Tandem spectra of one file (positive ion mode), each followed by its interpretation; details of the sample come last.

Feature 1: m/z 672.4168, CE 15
86.0958 (7) "C5H12N+", 86.0992 (7), 125.0005 (7), 184.0737 (100), 489.3536 (92) "C28H50NaO5+", 490.3600 (41), 546.3473 (8), 613.3433 (64), 613.3569 (16), 614.3468 (37), 623.5483 (8), 652.4088 (8), 653.7274 (7), 672.4224 (43) "C33H64NNaO9P+ (precursor)"
Ion formula C33H64NNaO9P+; adduct and structure open. This ion alone may not settle the call. (p = 0.98). tR 9.7 min.

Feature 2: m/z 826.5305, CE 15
86.0971 (3) "C5H12N+", 146.9812 (12) "C2H5NaO4P+", 184.0724 (16), 621.4782 (3), 622.4809 (6), 643.4673 (67), 644.4539 (9), 644.4679 (34), 645.4808 (6), 767.4576 (54), 768.4489 (7), 768.4727 (11) "C43H70NaO8P+•", 769.4706 (5), 826.5319 (100) "C46H78NNaO8P+ (precursor)"
Ion C46H78NNaO8P+, likely [M+Na]+ of C46H78NO8P; structure open. Likely class: Glycerophospholipids. (p = 0.93). tR 11.9 min.

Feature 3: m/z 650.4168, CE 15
115.9804 (1), 137.8924 (1), 184.0731 (1) "C5H15NO4P+", 375.1916 (1) "C18H32O6P+", 395.9881 (1), 481.4393 (1) "C34H57O+", 499.2952 (1), 540.6268 (1), 568.6519 (1), 579.9235 (1), 600.4538 (1), 614.9329 (1), 640.0163 (1), 650.4156 (100) "C36H61NO7P+ (precursor)"
ether phosphatidylcholine; PC O-28:7; C36H60NO7P; [M+H]+. tR 10.5 min.

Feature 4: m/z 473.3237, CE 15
105.0699 (38) "C8H9+", 119.0851 (64) "C9H11+", 131.0859 (47) "C10H11+", 133.1019 (38) "C10H13+", 143.0856 (39) "C11H11+", 145.1007 (100) "C11H13+", 157.1017 (60) "C12H13+", 159.1167 (93) "C12H15+", 161.1320 (47) "C12H17+", 173.1327 (63) "C13H17+", 185.1318 (71) "C14H17+", 187.1479 (87) "C14H19+", 199.1472 (64) "C15H19+", 419.2932 (40)
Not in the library, but it fragments like Dumortierigenin (CC1(C)CC(O)C23CC(OC2=O)C2(C)C(=CCC4C5(C)CCC(O)C(C)(C)C5CCC42C)C3C1) offset by +1.9793 = +O -CH2. 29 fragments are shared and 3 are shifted. Likely C29H44O5, observed as [M+H]+. The scaffold is a hypothesis. tR 7.5 min.

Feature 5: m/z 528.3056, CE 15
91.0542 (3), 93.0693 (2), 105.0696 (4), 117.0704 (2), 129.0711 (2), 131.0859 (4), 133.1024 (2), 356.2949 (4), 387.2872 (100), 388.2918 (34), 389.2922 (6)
[M+H]+ of LPE 22:5, C27H46NO7P (rule-based lipid annotation). Double-bond position and branching are not determined. tR 8.7 min.

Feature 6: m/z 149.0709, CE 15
79.0417 (7), 94.0645 (23) "C6H8N+ loss of C2HNO", 95.0656 (3), 105.0444 (6) "C6H5N2+ loss of C2H4O", 106.0527 (34) "C6H6N2+•", 106.0627 (7), 106.0665 (10), 107.0316 (4), 107.0665 (3), 121.0759 (42) "C7H9N2+ loss of CO", 134.0472 (79) "C7H6N2O+•", 135.0514 (4), 147.0548 (6), 149.0714 (100) "C8H9N2O+ (precursor)"
Ion C8H9N2O+, likely [M+H]+ of C8H8N2O; structure open. (p = 0.97). tR 3.4 min.
Structure candidates for C8H8N2O [M+H]+, most likely first: 5-methyl-1,3-dihydrobenzimidazol-2-one, Cc1ccc2[nH]c(=O)[nH]c2c1 0.50; 4-methyl-1,3-dihydrobenzimidazol-2-one, Cc1cccc2[nH]c(=O)[nH]c12 0.09; something else 0.41

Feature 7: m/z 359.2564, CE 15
79.0530 (19), 91.0547 (100) "C7H7+", 105.0704 (51) "C8H9+", 107.0862 (15) "C8H11+", 115.0557 (22), 117.0700 (36) "C9H9+", 119.0859 (55) "C9H11+", 128.0629 (16) "C10H8+•", 129.0566 (16), 129.0703 (17) "C10H9+", 131.0857 (39) "C10H11+", 145.1003 (24) "C11H13+", 147.1163 (16) "C11H15+", 157.1000 (21)
Ion formula C23H35O3+; adduct and structure open. (p = 0.99). tR 8.2 min.

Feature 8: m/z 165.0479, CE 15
77.0376 (4) "C6H5+ loss of C2H4N2S", 78.0323 (2), 83.0089 (2), 104.0508 (2), 106.0654 (30) "C7H8N+ loss of CHNS", 107.0730 (32) "C7H9N+•", 108.0770 (4), 131.0603 (85) "C8H7N2+ loss of H2S", 132.0684 (75) "C8H8N2+•", 133.0741 (18), 134.0796 (2), 149.0167 (6) "C7H5N2S+ loss of CH4", 150.0246 (49) "C7H6N2S+•", 165.0477 (100) "C8H9N2S+ (precursor)"
Ion C8H9N2S+, likely [M+H]+ of C8H8N2S; structure open. Likely class: Benzimidazoles. (p = 0.76). tR 3.7 min.
Structure candidates for C8H8N2S [M+H]+, most likely first: 4-methyl-1,3-dihydrobenzimidazole-2-thione, Cc1cccc2[nH]c(=S)[nH]c12 0.34; 5-methyl-1,3-dihydrobenzimidazole-2-thione, Cc1ccc2[nH]c(=S)[nH]c2c1 0.23; 5-methyl-1,2-dihydroindazole-3-thione, Cc1ccc2[nH][nH]c(=S)c2c1 0.03; something else 0.40

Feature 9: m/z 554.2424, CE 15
171.0889 (7), 326.8890 (12), 476.2092 (4), 488.2100 (6) "C25H24F2N9+ loss of CH6O3", 500.2108 (24) "C26H24F2N9+ loss of 3 H2O", 501.2116 (8), 501.2199 (6), 518.2216 (60) "C26H26F2N9O+ loss of 2 H2O", 519.2160 (5), 519.2250 (15), 520.2269 (5), 536.2308 (36) "C26H28F2N9O2+ loss of H2O", 537.2339 (11), 554.2422 (100) "C26H30F2N9O3+ (precursor)"
Level 4: C26H30F2N9O3+. tR 6.6 min.

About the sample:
Instrument: Waters SYNAPT G2-S
